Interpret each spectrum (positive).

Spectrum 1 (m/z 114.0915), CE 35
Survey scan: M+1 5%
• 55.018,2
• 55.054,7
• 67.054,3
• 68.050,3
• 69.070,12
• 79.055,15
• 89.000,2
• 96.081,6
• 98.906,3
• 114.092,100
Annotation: The ion is C6H12NO+. (p = 1.00). tR 3.1 min.

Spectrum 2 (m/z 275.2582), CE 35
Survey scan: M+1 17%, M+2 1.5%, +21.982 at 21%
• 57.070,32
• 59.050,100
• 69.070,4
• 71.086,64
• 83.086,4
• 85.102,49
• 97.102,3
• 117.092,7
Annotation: Ion C16H35O3+, likely [M+H]+ of C16H34O3; structure open. (p = 0.99). tR 3.3 min.
Candidates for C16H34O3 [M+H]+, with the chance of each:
1-(1-decoxypropan-2-yloxy)propan-2-ol, CCCCCCCCCCOCC(C)OCC(C)O: 11%
CC(C)CCCC(C)CCOCC(C)OCC(C)O (in silico): 8%
none of these: 81%

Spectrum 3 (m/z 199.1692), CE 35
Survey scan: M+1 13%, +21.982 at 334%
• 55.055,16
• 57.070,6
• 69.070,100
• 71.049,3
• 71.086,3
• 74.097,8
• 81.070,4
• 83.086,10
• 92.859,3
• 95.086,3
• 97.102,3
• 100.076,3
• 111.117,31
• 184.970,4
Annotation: The ion is C12H23O2+. (p = 1.00). tR 3.1 min.

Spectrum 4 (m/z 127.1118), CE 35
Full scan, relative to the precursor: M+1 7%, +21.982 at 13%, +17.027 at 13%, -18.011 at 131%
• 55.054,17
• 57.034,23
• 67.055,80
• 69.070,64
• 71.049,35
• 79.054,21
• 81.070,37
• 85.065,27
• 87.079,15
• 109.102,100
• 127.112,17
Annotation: Ion C8H15O+, likely [M+H]+ of C8H14O; structure open. (p = 0.92). tR 3.2 min.

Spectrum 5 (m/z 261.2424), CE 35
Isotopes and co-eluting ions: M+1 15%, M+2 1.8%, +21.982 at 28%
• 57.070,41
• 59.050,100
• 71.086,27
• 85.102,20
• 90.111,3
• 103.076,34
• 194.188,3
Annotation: Ion C15H33O3+, likely [M+H]+ of C15H32O3; structure open. Class: Organooxygen compounds. (p = 0.97). tR 3.0 min.
Candidates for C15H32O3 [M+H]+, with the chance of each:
1-[2-(2-methoxyethoxy)ethoxy]decane, CCCCCCCCCCOCCOCCOC: 45%
none of these: 55%

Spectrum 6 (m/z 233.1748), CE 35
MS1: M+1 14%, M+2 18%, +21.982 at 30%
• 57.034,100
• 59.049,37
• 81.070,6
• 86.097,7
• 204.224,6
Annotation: The ion is C12H25O4+. (p = 0.97). tR 3.0 min.

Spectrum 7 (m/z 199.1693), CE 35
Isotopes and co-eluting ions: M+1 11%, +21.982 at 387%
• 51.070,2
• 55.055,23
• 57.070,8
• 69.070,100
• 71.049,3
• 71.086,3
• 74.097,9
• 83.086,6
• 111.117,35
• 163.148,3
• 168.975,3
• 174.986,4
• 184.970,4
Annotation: The ion is C12H23O2+. (p = 1.00). tR 3.0 min.

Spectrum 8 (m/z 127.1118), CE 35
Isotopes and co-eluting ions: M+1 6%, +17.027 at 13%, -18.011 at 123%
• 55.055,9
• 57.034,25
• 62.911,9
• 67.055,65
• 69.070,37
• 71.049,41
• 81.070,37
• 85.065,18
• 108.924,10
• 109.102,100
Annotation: Ion C8H15O+, likely [M+H]+ of C8H14O; structure open. (p = 0.92). tR 3.1 min.

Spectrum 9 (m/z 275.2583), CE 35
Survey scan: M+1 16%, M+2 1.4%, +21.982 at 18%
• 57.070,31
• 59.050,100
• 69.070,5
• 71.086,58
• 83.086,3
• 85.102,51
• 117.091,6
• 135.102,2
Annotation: Ion C16H35O3+, likely [M+H]+ of C16H34O3; structure open. (p = 0.99). tR 3.0 min.
Candidates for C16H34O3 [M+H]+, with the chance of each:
1-(1-decoxypropan-2-yloxy)propan-2-ol, CCCCCCCCCCOCC(C)OCC(C)O: 11%
CC(C)CCCC(C)CCOCC(C)OCC(C)O (in silico): 8%
none of these: 81%

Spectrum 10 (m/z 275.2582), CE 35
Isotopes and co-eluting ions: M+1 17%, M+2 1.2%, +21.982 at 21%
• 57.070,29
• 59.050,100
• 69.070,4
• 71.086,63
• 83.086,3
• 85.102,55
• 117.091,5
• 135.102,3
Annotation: Ion C16H35O3+, likely [M+H]+ of C16H34O3; structure open. (p = 0.99). tR 3.1 min.
Candidates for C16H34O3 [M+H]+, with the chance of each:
1-(1-decoxypropan-2-yloxy)propan-2-ol, CCCCCCCCCCOCC(C)OCC(C)O: 11%
CC(C)CCCC(C)CCOCC(C)OCC(C)O (in silico): 8%
none of these: 81%

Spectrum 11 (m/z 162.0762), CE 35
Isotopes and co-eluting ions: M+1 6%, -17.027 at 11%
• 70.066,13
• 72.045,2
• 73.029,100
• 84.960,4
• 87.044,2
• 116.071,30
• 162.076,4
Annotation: The ion is C6H12NO4+. (p = 0.99). tR 3.0 min.

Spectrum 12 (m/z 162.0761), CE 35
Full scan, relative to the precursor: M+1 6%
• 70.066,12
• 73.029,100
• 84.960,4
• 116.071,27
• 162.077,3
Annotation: The ion is C6H12NO4+. (p = 0.99). tR 3.1 min.

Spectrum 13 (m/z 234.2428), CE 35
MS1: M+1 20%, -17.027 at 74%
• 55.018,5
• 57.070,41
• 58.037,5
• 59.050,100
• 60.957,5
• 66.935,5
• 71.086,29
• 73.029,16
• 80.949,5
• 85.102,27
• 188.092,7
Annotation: Ion C13H32NO2+, likely [M+NH4]+ of C13H28O2; structure open. Class: Organooxygen compounds. (p = 0.92). tR 3.2 min.

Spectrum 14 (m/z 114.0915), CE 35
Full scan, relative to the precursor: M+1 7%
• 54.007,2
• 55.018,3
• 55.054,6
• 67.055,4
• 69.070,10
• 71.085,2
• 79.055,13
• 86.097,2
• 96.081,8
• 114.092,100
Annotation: The ion is C6H12NO+. (p = 1.00). tR 3.3 min.

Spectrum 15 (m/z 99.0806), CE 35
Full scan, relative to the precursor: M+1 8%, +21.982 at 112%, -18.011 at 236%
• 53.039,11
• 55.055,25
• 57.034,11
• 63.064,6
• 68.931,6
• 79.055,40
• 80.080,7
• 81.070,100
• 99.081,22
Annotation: Ion C6H11O+, likely [M+H]+ of C6H10O; structure open. (p = 0.77). tR 3.2 min.
Candidates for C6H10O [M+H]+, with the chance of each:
Cyclohexanone, O=C1CCCCC1: 21%
3-methylcyclopentanone, CC1CCC(=O)C1: 8%
4-hexen-3-one, CC=CC(=O)CC: 7%
none of these: 64%

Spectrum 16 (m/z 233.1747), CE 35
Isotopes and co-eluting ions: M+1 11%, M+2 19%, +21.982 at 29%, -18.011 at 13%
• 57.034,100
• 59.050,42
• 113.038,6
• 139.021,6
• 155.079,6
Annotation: The ion is C12H25O4+. (p = 0.96). tR 3.1 min.
Candidates, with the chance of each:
3-[3-(3-prop-2-enoxypropoxy)propoxy]propan-1-ol, C=CCOCCCOCCCOCCCO as [M+H]+: 6%
Tetrapropylene glycol, CC(O)COC(C)COC(C)COC(C)CO as [M+H-H2O]+: 6%
none of these: 88%

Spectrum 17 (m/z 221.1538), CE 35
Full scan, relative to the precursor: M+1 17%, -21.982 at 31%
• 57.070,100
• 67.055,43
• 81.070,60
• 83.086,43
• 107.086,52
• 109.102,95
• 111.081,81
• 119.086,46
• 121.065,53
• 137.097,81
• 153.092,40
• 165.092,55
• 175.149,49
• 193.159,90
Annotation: The ion is C14H21O2+. (p = 1.00). tR 3.1 min.

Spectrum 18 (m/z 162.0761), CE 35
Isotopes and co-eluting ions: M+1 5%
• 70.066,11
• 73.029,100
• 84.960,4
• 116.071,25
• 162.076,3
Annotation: The ion is C6H12NO4+. (p = 0.99). tR 3.2 min.

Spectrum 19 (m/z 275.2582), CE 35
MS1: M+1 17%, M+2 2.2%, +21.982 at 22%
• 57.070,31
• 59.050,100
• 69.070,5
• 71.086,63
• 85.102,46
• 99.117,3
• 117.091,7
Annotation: Ion C16H35O3+, likely [M+H]+ of C16H34O3; structure open. (p = 0.99). tR 3.2 min.
Candidates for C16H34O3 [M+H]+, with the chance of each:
1-(1-decoxypropan-2-yloxy)propan-2-ol, CCCCCCCCCCOCC(C)OCC(C)O: 11%
CC(C)CCCC(C)CCOCC(C)OCC(C)O (in silico): 8%
none of these: 81%

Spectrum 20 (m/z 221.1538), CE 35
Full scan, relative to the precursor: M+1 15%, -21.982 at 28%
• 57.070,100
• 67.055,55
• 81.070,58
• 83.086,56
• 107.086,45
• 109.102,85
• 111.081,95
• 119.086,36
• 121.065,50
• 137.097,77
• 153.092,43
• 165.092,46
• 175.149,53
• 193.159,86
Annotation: The ion is C14H21O2+. (p = 1.00). tR 3.2 min.

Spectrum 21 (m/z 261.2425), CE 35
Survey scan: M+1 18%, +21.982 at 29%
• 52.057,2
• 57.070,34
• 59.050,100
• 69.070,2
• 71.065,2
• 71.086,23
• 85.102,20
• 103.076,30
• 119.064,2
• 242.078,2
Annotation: Ion C15H33O3+, likely [M+H]+ of C15H32O3; structure open. Class: Organooxygen compounds. (p = 0.97). tR 3.1 min.
Candidates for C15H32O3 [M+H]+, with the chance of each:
1-[2-(2-methoxyethoxy)ethoxy]decane, CCCCCCCCCCOCCOCCOC: 45%
none of these: 55%

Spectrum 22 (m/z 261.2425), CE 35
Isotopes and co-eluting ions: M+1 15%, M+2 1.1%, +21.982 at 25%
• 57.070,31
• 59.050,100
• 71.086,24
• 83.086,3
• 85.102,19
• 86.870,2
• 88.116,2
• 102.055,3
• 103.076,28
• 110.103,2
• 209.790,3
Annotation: Ion C15H33O3+, likely [M+H]+ of C15H32O3; structure open. Class: Organooxygen compounds. (p = 0.97). tR 3.2 min.
Candidates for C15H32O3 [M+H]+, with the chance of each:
1-[2-(2-methoxyethoxy)ethoxy]decane, CCCCCCCCCCOCCOCCOC: 45%
none of these: 55%

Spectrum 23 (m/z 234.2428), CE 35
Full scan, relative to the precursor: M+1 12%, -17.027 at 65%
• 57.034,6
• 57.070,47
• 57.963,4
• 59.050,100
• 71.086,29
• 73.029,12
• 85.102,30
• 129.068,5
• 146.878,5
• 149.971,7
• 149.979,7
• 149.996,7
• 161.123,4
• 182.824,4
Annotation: Ion C13H32NO2+, likely [M+NH4]+ of C13H28O2; structure open. Class: Organooxygen compounds. (p = 0.91). tR 3.1 min.

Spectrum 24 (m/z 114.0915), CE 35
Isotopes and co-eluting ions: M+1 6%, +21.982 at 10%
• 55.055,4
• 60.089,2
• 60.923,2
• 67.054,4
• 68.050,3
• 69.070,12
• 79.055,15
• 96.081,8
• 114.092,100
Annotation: The ion is C6H12NO+. (p = 1.00). tR 3.2 min.

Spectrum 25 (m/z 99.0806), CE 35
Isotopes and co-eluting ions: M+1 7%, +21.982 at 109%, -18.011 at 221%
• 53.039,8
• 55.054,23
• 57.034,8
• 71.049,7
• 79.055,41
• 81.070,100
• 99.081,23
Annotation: Ion C6H11O+, likely [M+H]+ of C6H10O; structure open. (p = 0.79). tR 3.0 min.
Candidates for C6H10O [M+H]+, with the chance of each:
Cyclohexanone, O=C1CCCCC1: 22%
3-methylcyclopentanone, CC1CCC(=O)C1: 8%
4-hexen-3-one, CC=CC(=O)CC: 7%
none of these: 63%

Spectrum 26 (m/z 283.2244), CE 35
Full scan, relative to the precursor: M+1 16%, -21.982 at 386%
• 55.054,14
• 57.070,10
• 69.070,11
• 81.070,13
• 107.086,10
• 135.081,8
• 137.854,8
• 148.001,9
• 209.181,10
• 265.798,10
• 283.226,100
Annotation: Ion C15H32NaO3+, likely [M+Na]+ of C15H32O3; structure open. Class: Organooxygen compounds. Another ion of the same compound would help confirm this. (p = 0.90). tR 3.0 min.

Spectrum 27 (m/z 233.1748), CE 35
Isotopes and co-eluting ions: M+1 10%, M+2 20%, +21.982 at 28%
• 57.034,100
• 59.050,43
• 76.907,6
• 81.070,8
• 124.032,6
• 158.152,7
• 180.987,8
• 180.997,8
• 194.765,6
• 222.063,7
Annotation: The ion is C12H25O4+. (p = 0.98). tR 3.2 min.
Candidates, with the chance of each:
C=CCOCC(C)OCC(C)OCC(C)O as [M+H]+: 5%
Tetrapropylene glycol, CC(O)COC(C)COC(C)COC(C)CO as [M+H-H2O]+: 5%
none of these: 90%

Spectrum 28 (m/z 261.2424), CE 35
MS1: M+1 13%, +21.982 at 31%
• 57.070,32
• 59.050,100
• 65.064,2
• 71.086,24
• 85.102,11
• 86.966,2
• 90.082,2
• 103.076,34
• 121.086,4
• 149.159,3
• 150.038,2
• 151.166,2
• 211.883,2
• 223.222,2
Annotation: Ion C15H33O3+, likely [M+H]+ of C15H32O3; structure open. Class: Organooxygen compounds. (p = 0.96). tR 3.2 min.
Candidates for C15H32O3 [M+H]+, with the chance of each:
1-[2-(2-methoxyethoxy)ethoxy]decane, CCCCCCCCCCOCCOCCOC: 45%
none of these: 55%

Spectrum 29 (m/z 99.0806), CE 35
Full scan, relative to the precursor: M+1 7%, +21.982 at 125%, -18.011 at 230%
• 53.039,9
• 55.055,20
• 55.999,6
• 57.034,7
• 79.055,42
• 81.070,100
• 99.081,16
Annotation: Ion C6H11O+, likely [M+H]+ of C6H10O; structure open. (p = 0.78). tR 3.1 min.
Candidates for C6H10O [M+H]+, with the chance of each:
Cyclohexanone, O=C1CCCCC1: 21%
3-methylcyclopentanone, CC1CCC(=O)C1: 8%
4-hexen-3-one, CC=CC(=O)CC: 7%
none of these: 64%

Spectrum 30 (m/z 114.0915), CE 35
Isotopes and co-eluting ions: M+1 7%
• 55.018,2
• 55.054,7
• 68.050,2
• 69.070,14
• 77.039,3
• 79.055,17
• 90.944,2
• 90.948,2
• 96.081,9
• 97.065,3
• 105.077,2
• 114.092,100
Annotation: The ion is C6H12NO+. (p = 1.00). tR 3.0 min.

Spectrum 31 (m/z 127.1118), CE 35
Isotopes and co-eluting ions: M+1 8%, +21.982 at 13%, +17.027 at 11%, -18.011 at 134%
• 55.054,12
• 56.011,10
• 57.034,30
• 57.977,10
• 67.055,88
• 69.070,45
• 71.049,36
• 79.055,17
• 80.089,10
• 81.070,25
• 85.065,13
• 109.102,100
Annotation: Ion C8H15O+, likely [M+H]+ of C8H14O; structure open. (p = 0.92). tR 3.0 min.

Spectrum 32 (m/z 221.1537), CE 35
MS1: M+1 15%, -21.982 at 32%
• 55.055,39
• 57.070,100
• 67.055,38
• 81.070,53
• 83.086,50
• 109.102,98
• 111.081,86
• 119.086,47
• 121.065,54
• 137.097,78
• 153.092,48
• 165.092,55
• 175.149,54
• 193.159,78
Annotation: The ion is C14H21O2+. (p = 1.00). tR 3.1 min.

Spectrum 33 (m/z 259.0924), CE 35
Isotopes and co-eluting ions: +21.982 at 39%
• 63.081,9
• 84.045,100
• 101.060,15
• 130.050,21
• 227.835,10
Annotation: The ion is C10H15N2O6+. Class: Carboxylic acids and derivatives. (p = 1.00). tR 3.1 min.
Candidates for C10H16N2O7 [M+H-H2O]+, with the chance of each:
.gamma.-Glutamyl-L-glutamic Acid, NC(CCC(=O)NC(CCC(=O)O)C(=O)O)C(=O)O: 11%
none of these: 89%

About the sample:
Source: Vibrio cholerae
Acquired on: Thermo Fusion Orbitrap
Study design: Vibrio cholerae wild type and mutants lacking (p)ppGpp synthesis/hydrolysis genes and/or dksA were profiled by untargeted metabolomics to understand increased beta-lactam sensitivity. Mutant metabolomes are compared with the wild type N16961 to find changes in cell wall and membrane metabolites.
Method: rp pos
Material: bacterial cells
Strain: N16961 background
Run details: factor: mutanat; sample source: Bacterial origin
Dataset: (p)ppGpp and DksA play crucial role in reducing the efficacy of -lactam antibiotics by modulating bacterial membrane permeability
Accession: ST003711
